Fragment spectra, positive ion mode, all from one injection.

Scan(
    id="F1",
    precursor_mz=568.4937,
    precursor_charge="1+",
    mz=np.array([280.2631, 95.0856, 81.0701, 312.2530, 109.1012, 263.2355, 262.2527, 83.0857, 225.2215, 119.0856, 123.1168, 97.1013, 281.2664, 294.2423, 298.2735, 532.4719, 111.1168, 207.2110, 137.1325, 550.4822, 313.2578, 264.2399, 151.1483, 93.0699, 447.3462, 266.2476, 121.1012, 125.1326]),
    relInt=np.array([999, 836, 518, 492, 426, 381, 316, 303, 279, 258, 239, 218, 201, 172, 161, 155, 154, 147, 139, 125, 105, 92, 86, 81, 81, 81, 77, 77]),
    assignment=["C18H34NO+", "C7H11+", "C6H9+", "C18H34NO3+", "C8H13+", "C18H31O+", "C18H32N+", "C6H11+", "C15H29O+", "C9H11+", "", "C7H13+", "", "C18H32NO2+", "C18H36NO2+", "C34H62NO3+", "C8H15+", "C15H27+", "C10H17+", "C34H64NO4+", "", "", "C11H19+", "C7H9+", "", "C17H32NO+", "", "C9H17+"]
)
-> Likely formula C34H65NO5 ([M+H]+, ion C34H66NO5+). (p = 0.95). tR 7.9 min.

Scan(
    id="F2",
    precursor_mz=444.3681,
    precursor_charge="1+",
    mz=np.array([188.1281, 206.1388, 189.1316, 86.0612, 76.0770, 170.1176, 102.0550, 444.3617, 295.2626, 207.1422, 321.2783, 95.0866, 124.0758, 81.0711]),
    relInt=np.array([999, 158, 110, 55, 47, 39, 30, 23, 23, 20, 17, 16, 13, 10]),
    assignment=["C9H18NO3+", "C9H20NO4+", "", "", "", "", "", "", "", "", "", "", "", ""]
)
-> Likely formula C25H49NO5 ([M+H]+, ion C25H50NO5+). Class: Fatty Acyls. (p = 0.98). tR 7.7 min.
Ranked candidates for C25H49NO5 [M+H]+: 0.21 CCCCCCCCCCCCCCCC(=O)OCCCNC(=O)C(O)C(C)(C)CO (in silico) | 0.06 CCCCCCCCCCCCCCCC(=O)OCC(C)(C)C(O)C(=O)NCCCO | 0.73 other

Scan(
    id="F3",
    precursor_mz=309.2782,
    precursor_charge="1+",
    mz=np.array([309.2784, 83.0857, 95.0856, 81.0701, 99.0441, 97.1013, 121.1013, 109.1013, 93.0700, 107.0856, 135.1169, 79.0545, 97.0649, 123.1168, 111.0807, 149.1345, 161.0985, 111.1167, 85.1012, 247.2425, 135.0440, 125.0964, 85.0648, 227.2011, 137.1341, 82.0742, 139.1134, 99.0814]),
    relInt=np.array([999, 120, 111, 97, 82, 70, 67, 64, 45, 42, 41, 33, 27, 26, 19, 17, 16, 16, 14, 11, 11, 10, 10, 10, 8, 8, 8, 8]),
    assignment=["precursor", "C6H11+", "C7H11+", "C6H9+", "C5H7O2+", "C7H13+", "", "C8H13+", "C7H9+", "C8H11+", "", "C6H7+", "C6H9O+", "", "C7H11O+", "", "", "C8H15+", "C6H13+", "C18H31+", "", "C8H13O+", "C5H9O+", "C14H27O2+", "", "", "", "C6H11O+"]
)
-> Ion formula C20H37O2+; adduct and structure open. (p = 0.99). tR 7.9 min.

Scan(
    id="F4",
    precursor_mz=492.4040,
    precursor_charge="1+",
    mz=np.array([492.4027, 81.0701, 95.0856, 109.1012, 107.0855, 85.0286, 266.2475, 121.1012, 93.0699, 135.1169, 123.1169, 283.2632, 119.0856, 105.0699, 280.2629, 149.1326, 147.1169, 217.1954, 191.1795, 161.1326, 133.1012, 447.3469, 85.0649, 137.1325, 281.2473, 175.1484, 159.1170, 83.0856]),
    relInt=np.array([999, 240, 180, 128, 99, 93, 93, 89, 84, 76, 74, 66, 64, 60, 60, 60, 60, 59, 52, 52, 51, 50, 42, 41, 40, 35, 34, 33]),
    assignment=["precursor", "C6H9+", "C7H11+", "C8H13+", "C8H11+", "C4H5O2+", "C17H32NO+", "", "C7H9+", "", "", "C18H35O2+", "C9H11+", "C8H9+", "C18H34NO+", "C11H17+", "C11H15+", "C16H25+", "C14H23+", "C12H17+", "C10H13+", "C28H47O4+", "C5H9O+", "C10H17+", "C18H33O2+", "C13H19+", "C12H15+", "C6H11+"]
)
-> Ion formula C30H54NO4+; adduct and structure open. Class: Prenol lipids. (p = 0.95). tR 8.2 min.

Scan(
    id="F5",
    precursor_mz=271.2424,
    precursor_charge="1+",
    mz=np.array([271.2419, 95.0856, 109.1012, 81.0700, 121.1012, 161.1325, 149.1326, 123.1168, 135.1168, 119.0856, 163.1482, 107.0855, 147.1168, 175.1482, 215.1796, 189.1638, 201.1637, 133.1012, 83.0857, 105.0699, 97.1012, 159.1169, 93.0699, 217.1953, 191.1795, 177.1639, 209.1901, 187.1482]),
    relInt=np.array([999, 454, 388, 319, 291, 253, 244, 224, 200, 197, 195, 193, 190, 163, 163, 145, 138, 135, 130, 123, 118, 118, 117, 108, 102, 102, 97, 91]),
    assignment=["precursor", "C7H11+", "C8H13+", "C6H9+", "", "C12H17+", "C11H17+", "", "", "C9H11+", "C12H19+", "C8H11+", "C11H15+", "C13H19+", "C16H23+", "C14H21+", "C15H21+", "C10H13+", "C6H11+", "C8H9+", "C7H13+", "C12H15+", "C7H9+", "C16H25+", "C14H23+", "C13H21+", "", "C14H19+"]
)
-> Ion formula C20H31+; adduct and structure open. (p = 1.00). tR 7.7 min.

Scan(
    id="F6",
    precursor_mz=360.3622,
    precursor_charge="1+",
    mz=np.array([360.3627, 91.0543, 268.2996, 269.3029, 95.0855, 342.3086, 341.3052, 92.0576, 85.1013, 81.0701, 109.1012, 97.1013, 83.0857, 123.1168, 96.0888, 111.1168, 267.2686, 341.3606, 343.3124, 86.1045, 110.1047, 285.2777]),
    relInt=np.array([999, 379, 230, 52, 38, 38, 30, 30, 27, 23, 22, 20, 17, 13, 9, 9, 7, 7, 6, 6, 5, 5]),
    assignment=["precursor", "C7H7+", "C18H38N+", "", "C7H11+", "", "", "", "C6H13+", "C6H9+", "C8H13+", "C7H13+", "C6H11+", "", "", "", "", "", "", "", "", ""]
)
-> [M]+ of C25H46N: Cetalkonium, CCCCCCCCCCCCCCCC[N+](C)(C)Cc1ccccc1, or an isomer much like it. Class: Benzene and substituted derivatives. (p = 0.92). tR 8.0 min.
Ranked candidates for C25H46N [M]+: 0.92 Cetalkonium, CCCCCCCCCCCCCCCC[N+](C)(C)Cc1ccccc1 | 0.08 other

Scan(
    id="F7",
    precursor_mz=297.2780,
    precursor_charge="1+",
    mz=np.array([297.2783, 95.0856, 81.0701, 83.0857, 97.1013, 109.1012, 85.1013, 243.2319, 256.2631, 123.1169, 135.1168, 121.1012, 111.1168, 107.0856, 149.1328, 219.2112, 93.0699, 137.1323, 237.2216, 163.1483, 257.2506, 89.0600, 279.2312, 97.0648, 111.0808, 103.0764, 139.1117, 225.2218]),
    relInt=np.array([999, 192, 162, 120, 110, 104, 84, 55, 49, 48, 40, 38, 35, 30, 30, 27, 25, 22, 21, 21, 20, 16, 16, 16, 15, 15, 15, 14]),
    assignment=["precursor", "C7H11+", "C6H9+", "C6H11+", "C7H13+", "C8H13+", "C6H13+", "C15H31O2+", "", "", "", "", "C8H15+", "C8H11+", "C11H17+", "C16H27+", "C7H9+", "C10H17+", "C16H29O+", "C12H19+", "", "", "", "C6H9O+", "C7H11O+", "", "C9H15O+", "C15H29O+"]
)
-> Ion formula C19H37O2+; adduct and structure open. Class: Fatty Acyls. (p = 1.00). tR 7.9 min.

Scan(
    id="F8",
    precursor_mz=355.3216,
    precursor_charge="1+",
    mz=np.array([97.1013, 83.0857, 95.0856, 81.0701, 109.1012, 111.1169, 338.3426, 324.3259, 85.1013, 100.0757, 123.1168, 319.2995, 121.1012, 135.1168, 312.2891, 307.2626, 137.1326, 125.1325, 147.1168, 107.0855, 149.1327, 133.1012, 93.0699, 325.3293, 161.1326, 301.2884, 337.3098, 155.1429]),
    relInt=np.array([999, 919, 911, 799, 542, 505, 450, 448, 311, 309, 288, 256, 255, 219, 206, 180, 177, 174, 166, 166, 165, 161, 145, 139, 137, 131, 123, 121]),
    assignment=["C7H13+", "C6H11+", "C7H11+", "C6H9+", "C8H13+", "C8H15+", "", "", "C6H13+", "", "", "C22H39O+", "", "", "", "C20H35O2+", "C10H17+", "C9H17+", "C11H15+", "C8H11+", "C11H17+", "C10H13+", "C7H9+", "", "C12H17+", "C22H37+", "C22H41O2+", "C10H19O+"]
)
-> Ion formula C22H43O3+; adduct and structure open. (p = 0.99). tR 7.8 min.

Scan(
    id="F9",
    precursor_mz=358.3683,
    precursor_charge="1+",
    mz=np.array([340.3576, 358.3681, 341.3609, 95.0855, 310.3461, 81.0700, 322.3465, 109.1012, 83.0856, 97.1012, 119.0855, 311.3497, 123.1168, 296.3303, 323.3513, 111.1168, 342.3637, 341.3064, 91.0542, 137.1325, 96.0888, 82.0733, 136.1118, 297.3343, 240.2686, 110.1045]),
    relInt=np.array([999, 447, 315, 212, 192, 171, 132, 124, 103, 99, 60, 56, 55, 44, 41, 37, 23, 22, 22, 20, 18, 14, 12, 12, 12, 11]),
    assignment=["C22H46NO+", "precursor", "", "C7H11+", "C21H44N+", "C6H9+", "C22H44N+", "C8H13+", "C6H11+", "C7H13+", "", "", "", "C20H42N+", "", "", "", "", "", "", "", "", "", "", "", ""]
)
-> Likely formula C22H47NO2 ([M+H]+, ion C22H48NO2+). (p = 0.99). tR 7.7 min.

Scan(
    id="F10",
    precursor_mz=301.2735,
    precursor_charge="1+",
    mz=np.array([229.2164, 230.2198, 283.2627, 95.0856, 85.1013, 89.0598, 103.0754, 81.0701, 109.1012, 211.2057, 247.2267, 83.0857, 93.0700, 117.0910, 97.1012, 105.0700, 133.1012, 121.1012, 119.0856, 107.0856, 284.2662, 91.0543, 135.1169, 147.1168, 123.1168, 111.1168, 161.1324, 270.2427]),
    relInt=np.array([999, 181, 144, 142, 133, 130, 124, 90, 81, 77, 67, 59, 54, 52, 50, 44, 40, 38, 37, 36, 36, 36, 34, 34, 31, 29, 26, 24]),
    assignment=["C14H29O2+", "", "C18H35O2+", "C7H11+", "C6H13+", "", "C5H11O2+", "C6H9+", "C8H13+", "C14H27O+", "C14H31O3+", "C6H11+", "C7H9+", "C6H13O2+", "C7H13+", "C8H9+", "C10H13+", "", "", "", "", "", "", "", "", "", "", ""]
)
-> Likely formula C18H36O3 ([M+H]+, ion C18H37O3+). (p = 1.00). tR 7.6 min.

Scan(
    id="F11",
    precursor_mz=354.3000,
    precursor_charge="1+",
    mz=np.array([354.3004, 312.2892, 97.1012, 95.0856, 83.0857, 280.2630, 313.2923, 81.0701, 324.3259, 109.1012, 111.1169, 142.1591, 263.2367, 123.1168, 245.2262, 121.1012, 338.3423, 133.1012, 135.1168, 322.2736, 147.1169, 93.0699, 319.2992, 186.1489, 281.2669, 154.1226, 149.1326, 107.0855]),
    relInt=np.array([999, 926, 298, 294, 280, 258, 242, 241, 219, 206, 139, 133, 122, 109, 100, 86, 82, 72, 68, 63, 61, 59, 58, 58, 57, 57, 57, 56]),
    assignment=["precursor", "C19H38NO2+", "C7H13+", "C7H11+", "C6H11+", "C18H34NO+", "", "C6H9+", "", "C8H13+", "C8H15+", "C9H20N+", "C18H31O+", "", "C18H29+", "", "", "C10H13+", "", "C20H36NO2+", "C11H15+", "C7H9+", "", "C10H20NO2+", "", "C9H16NO+", "C11H17+", "C8H11+"]
)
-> Ion formula C21H40NO3+; adduct and structure open. (p = 0.98). tR 7.7 min.

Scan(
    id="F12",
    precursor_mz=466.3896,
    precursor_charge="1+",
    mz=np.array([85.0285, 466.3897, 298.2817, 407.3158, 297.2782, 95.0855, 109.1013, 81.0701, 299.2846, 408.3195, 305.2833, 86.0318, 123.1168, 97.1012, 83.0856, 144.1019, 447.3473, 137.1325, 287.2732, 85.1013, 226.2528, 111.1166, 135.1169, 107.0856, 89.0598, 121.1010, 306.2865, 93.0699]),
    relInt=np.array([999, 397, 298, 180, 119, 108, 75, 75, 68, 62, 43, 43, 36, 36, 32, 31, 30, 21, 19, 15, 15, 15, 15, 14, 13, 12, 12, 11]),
    assignment=["C4H5O2+", "precursor", "", "C25H43O4+", "C19H37O2+", "C7H11+", "C8H13+", "C6H9+", "", "", "C21H37O+", "", "", "", "", "", "", "", "", "", "", "", "", "", "", "", "", ""]
)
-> CAR 21:2, C28H51NO4, [M+H]+; acylcarnitine by its class-specific fragments. tR 7.9 min.

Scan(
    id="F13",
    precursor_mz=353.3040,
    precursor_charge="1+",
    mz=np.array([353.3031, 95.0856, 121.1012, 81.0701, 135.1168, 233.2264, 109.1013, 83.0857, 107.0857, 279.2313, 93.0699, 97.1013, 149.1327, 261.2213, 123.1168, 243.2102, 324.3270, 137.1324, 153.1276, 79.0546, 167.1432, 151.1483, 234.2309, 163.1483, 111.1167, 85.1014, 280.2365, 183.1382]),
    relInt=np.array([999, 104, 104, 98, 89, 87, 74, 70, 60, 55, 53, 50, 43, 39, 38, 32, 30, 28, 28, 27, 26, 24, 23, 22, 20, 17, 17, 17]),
    assignment=["precursor", "C7H11+", "", "C6H9+", "", "C17H29+", "C8H13+", "C6H11+", "C8H11+", "C18H31O2+", "C7H9+", "C7H13+", "C11H17+", "", "", "", "", "C10H17+", "C10H17O+", "C6H7+", "C11H19O+", "C11H19+", "", "C12H19+", "C8H15+", "C6H13+", "", "C11H19O2+"]
)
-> Level 3: related to the [M+H-H2O]+ ion of 8-hydroxy-8-(3-octyloxiran-2-yl)octanoic acid, CCCCCCCCC1OC1C(O)CCCCCCC(=O)O, with +C4H8 (+56.0626 Da). Ion formula C22H41O3+. The formula is firmer than the structure. tR 8.1 min.

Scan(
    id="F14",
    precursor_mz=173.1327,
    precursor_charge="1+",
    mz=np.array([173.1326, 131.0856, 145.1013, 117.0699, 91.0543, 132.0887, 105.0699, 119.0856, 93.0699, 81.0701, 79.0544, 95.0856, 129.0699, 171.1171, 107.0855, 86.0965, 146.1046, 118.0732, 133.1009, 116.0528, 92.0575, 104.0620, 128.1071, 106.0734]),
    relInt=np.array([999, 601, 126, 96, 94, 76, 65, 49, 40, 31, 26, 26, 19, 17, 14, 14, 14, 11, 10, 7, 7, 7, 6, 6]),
    assignment=["precursor", "C10H11+", "C11H13+", "C9H9+", "C7H7+", "", "C8H9+", "C9H11+", "C7H9+", "C6H9+", "C6H7+", "C7H11+", "", "", "", "", "", "", "", "", "", "", "", ""]
)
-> Ion formula C13H17+; adduct and structure open. (p = 0.99). tR 7.7 min.

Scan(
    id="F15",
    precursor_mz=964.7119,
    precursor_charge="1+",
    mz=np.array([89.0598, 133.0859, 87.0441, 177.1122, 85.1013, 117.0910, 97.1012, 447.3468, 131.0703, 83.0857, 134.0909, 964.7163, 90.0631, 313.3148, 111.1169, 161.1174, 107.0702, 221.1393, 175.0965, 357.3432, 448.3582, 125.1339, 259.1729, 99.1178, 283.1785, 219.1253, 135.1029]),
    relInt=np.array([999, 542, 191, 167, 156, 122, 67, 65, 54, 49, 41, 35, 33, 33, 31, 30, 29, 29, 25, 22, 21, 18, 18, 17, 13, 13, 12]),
    assignment=["C4H9O2+", "C6H13O3+", "C4H7O2+", "C8H17O4+", "C6H13+", "C6H13O2+", "C7H13+", "C28H47O4+", "C6H11O3+", "C6H11+", "", "precursor", "", "", "", "", "", "", "", "", "", "", "", "", "", "", ""]
)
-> Likely formula C48H98O17 ([M+NH4]+, ion C48H102NO17+). (p = 0.95). tR 7.8 min.
Ranked candidates for C48H98O17 [M+NH4]+: 0.30 CCCCCCCCCCCCCCCCOCCOCCOCCOCCOCCOCCOCCOCCOCCOCCOCCOCCOCCOCCOCCOCCO | 0.70 other

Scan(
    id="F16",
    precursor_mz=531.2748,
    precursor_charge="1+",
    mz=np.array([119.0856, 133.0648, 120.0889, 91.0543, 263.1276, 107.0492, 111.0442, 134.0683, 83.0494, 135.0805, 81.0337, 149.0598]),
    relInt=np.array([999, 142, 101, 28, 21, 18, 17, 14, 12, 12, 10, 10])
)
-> Unknown. tR 7.7 min.

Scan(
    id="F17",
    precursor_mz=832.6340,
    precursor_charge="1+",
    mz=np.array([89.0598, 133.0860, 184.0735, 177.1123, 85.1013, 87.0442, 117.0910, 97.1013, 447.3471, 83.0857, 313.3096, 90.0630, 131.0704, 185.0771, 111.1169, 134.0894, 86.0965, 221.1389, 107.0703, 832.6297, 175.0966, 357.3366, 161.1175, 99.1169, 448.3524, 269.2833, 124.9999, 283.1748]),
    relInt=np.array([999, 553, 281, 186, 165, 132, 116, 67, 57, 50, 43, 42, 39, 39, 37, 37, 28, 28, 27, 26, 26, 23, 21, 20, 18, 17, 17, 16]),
    assignment=["C4H9O2+", "C6H13O3+", "C9H12O4+•", "C8H17O4+", "C6H13+", "C4H7O2+", "C6H13O2+", "C7H13+", "C28H47O4+", "C6H11+", "C20H41O2+", "", "", "", "", "", "", "", "", "precursor", "", "", "", "", "", "", "", ""]
)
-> Likely formula C42H86O14 ([M+NH4]+, ion C42H90NO14+). Class: Organooxygen compounds. (p = 0.95). tR 7.8 min.
Ranked candidates for C42H86O14 [M+NH4]+: 0.30 CCCCCCCCCCCCCCCCOCCOCCOCCOCCOCCOCCOCCOCCOCCOCCOCCOCCOCCO | 0.70 other

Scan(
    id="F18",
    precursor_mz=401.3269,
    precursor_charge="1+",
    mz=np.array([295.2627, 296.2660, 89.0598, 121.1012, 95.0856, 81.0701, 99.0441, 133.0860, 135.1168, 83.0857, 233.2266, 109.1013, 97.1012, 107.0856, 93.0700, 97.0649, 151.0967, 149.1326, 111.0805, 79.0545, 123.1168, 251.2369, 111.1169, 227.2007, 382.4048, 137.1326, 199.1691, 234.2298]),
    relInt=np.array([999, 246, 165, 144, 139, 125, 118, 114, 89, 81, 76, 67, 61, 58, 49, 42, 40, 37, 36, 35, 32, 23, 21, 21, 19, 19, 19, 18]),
    assignment=["C19H35O2+", "", "", "", "C7H11+", "C6H9+", "C5H7O2+", "", "", "C6H11+", "", "C8H13+", "C7H13+", "C8H11+", "C7H9+", "C6H9O+", "C6H15O4+", "", "", "", "", "", "", "", "", "", "", ""]
)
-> Likely formula C23H44O5 ([M+H]+, ion C23H45O5+). Class: Fatty Acyls. (p = 0.91). tR 7.6 min.
Ranked candidates for C23H44O5 [M+H]+: 0.15 CCCCCCCC=CCCCCCCCC(=O)OCCOCCOCCO (in silico) | 0.85 other

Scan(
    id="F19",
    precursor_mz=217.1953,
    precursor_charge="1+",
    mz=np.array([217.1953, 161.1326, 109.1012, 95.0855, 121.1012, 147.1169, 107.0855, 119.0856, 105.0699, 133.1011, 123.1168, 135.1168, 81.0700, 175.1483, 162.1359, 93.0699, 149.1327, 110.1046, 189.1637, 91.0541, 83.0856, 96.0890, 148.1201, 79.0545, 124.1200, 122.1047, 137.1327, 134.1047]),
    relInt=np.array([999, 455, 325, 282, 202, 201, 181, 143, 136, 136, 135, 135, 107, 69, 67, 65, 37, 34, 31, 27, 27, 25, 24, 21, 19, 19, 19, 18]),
    assignment=["precursor", "C12H17+", "C8H13+", "C7H11+", "", "C11H15+", "C8H11+", "C9H11+", "C8H9+", "C10H13+", "", "", "C6H9+", "C13H19+", "", "C7H9+", "C11H17+", "", "C14H21+", "C7H7+", "C6H11+", "", "", "C6H7+", "", "", "C10H17+", ""]
)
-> Ion formula C16H25+; adduct and structure open. (p = 1.00). tR 7.5 min.

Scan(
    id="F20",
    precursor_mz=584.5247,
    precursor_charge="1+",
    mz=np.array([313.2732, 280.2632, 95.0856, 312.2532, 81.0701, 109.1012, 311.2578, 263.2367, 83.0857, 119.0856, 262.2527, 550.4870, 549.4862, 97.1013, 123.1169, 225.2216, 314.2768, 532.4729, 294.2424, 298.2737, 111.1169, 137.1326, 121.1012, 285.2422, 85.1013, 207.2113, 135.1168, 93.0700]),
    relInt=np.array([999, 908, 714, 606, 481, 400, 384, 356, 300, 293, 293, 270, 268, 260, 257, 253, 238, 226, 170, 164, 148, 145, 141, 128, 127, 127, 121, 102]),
    assignment=["C19H37O3+", "C18H34NO+", "C7H11+", "C18H34NO3+", "C6H9+", "C8H13+", "C19H35O3+", "C18H31O+", "C6H11+", "C9H11+", "C18H32N+", "", "C35H65O4+", "C7H13+", "", "C15H29O+", "", "C34H62NO3+", "C18H32NO2+", "C18H36NO2+", "C8H15+", "C10H17+", "", "C17H33O3+", "C6H13+", "C15H27+", "", "C7H9+"]
)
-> Ion formula C35H70NO5+; adduct and structure open. Class: Glycerolipids. (p = 0.99). tR 7.8 min.

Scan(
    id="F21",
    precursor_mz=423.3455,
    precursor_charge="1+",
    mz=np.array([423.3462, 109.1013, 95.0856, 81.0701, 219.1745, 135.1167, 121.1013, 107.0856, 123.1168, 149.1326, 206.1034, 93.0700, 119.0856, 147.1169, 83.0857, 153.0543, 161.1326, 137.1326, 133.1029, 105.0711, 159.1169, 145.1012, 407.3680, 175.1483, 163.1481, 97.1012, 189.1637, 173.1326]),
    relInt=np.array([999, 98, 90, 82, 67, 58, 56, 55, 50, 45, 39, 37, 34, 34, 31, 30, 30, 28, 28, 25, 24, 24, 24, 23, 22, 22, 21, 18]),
    assignment=["precursor", "C8H13+", "C7H11+", "C6H9+", "C15H23O+", "", "", "C8H11+", "", "C11H17+", "", "C7H9+", "C9H11+", "C11H15+", "C6H11+", "C8H9O3+", "C12H17+", "C10H17+", "", "", "C12H15+", "C11H13+", "", "C13H19+", "C12H19+", "C7H13+", "C14H21+", "C13H17+"]
)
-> Ion formula C26H47O4+; adduct and structure open. (p = 0.98). tR 8.2 min.

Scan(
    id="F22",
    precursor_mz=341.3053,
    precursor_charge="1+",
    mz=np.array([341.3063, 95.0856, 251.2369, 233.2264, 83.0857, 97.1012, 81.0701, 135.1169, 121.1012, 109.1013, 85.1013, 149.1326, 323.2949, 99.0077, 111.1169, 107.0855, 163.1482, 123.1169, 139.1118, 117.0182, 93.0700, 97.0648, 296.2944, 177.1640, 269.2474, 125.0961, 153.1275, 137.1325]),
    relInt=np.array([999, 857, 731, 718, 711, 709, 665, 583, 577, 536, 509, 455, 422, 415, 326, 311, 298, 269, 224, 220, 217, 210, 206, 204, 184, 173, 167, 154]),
    assignment=["precursor", "C7H11+", "", "", "C6H11+", "C7H13+", "C6H9+", "", "", "C8H13+", "C6H13+", "C11H17+", "C21H39O2+", "", "C8H15+", "C8H11+", "C12H19+", "", "C9H15O+", "", "C7H9+", "C6H9O+", "", "C13H21+", "", "C8H13O+", "C10H17O+", "C10H17+"]
)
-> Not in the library, but it fragments like Lactobacillic acid (CCCCCCC1CC1CCCCCCCCCC(=O)O) offset by +44.0262 = +C2H4O. That gives C21H40O3 ([M+H]+). The formula is firmer than the structure. tR 8.0 min.

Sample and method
The study covers: Homo sapiens, Propionibacterium acnes
Instrument: Q Exactive
Preparation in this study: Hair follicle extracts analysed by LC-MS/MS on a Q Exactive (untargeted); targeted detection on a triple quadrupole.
Data set: hair follicles propimycin detection
Repository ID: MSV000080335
